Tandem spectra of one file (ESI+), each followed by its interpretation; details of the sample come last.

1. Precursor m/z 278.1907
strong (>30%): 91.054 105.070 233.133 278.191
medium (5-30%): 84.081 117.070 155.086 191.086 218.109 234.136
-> Putatively Amitriptyline (C20H23N, [M+H]+): C1Cc2ccccc2C(=CCCN(C)C)c2ccccc21. Elutes at 224 s.
Annotated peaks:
  84.081 = C5H10N+ (loss of C15H14)
  91.054 = C7H7+ benzyl/tropylium
  105.070 = C8H9+ (loss of C12H15N)
  117.070 = C9H9+ (loss of C11H15N)
  155.086 = C12H11+ (loss of C8H13N)
  191.086 = C15H11+ (loss of C5H13N)
  218.109 = C17H14+•
  233.133 = C18H17+ (loss of C2H7N)
  278.191 = C20H24N+ precursor

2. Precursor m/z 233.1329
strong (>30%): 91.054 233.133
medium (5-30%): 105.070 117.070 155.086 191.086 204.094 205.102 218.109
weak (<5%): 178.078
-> The ion is C18H17+. Elutes at 226 s.
Annotated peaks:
  91.054 = C7H7+ (loss of C11H10)
  105.070 = C8H9+ (loss of C10H8)
  117.070 = C9H9+ (loss of C9H8)
  155.086 = C12H11+ (loss of C6H6)
  191.086 = C15H11+ (loss of C3H6)
  204.094 = C16H12+•
  205.102 = C16H13+ (loss of C2H4)
  218.109 = C17H14+•
  233.133 = C18H17+ precursor

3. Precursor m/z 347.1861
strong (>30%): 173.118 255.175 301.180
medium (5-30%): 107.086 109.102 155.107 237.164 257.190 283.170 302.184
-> C20H27O5+; most likely C20H26O5 as [M+H]+. No structure assigned. Elutes at 226 s.
Annotated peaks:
  107.086 = C8H11+
  109.102 = C8H13+
  155.107 = C9H15O2+ (loss of C11H12O3)
  173.118 = C9H17O3+ (loss of C11H10O2)
  237.164 = C18H21+ (loss of C2H6O5)
  255.175 = C18H23O+ (loss of C2H4O4)
  257.190 = C18H25O+ (loss of C2H2O4)
  283.170 = C19H23O2+ (loss of CH2O2 + H2O)
  301.180 = C19H25O3+ (loss of CH2O2)

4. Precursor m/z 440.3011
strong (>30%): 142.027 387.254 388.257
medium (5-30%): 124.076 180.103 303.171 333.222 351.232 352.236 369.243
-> The ion is C24H42NO6+. Elutes at 227 s.
Annotated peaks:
  142.027 = C6H6O4+•
  180.103 = C10H14NO2+
  351.232 = C24H31O2+ (loss of H11NO4)
  369.243 = C24H33O3+ (loss of H9NO3)
  387.254 = C24H35O4+ (loss of 2 H2O + NH3)

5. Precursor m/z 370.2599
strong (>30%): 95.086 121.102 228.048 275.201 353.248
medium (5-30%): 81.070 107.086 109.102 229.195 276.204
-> C20H36NO5+; most likely C20H32O5 as [M+NH4]+. No structure assigned. Elutes at 227 s.
Annotated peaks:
  81.070 = C6H9+
  95.086 = C7H11+
  107.086 = C8H11+
  109.102 = C8H13+
  121.102 = C9H13+
  229.195 = C17H25+ (loss of C3H11NO5)
  275.201 = C18H27O2+ (loss of C2H9NO3)

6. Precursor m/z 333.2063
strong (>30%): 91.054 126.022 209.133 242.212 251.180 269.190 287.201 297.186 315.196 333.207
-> The ion is C20H29O4+. Elutes at 228 s.
Annotated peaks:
  91.054 = C7H7+
  251.180 = C19H23+ (loss of CH6O4)
  269.190 = C19H25O+ (loss of CH2O2 + H2O)
  287.201 = C19H27O2+ (loss of CH2O2)
  297.186 = C20H25O2+ (loss of 2 H2O)
  315.196 = C20H27O3+ (loss of H2O)
  333.207 = C20H29O4+ precursor
Candidates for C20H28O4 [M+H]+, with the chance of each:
  0.27 CC(C)(O)c1ccc2c(c1)C(O)CC1C(C)(C(=O)O)CCCC21C
  0.06 7beta,12alpha-Dihydroxykaurenolide, C=C1CC23CC1C(O)CC2C1(C)CCCC2(C)C(=O)OC(C21)C3O
  0.67 something else

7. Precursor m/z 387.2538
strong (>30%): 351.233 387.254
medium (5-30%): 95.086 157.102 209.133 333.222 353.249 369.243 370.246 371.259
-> The ion is C24H35O4+. Likely class: Steroids and steroid derivatives. Elutes at 228 s.
Annotated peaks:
  95.086 = C7H11+
  157.102 = C12H13+
  209.133 = C16H17+ (loss of C8H18O4)
  333.222 = C24H29O+ (loss of 3 H2O)
  351.233 = C24H31O2+ (loss of 2 H2O)
  369.243 = C24H33O3+ (loss of H2O)
  387.254 = C24H35O4+ precursor

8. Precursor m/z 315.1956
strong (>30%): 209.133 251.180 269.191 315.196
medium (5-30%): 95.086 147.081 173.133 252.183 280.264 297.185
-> The ion is C20H27O3+. May be an in-source fragment of scan 6. Elutes at 228 s.
Annotated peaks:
  95.086 = C7H11+
  147.081 = C10H11O+ (loss of C10H16O2)
  173.133 = C13H17+ (loss of C7H10O3)
  209.133 = C16H17+ (loss of C4H10O3)
  251.180 = C19H23+ (loss of CH2O2 + H2O)
  269.191 = C19H25O+ (loss of CH2O2)
  297.185 = C20H25O2+ (loss of H2O)
  315.196 = C20H27O3+ precursor

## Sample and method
Organism: Mus musculus
Acquired on: Q-Exactive
Preparation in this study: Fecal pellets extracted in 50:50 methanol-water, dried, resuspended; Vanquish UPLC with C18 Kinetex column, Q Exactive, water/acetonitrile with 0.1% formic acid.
Material: feces
Project: assorted dataset
Keywords: hypoxia atherosclerosis sleep apnea
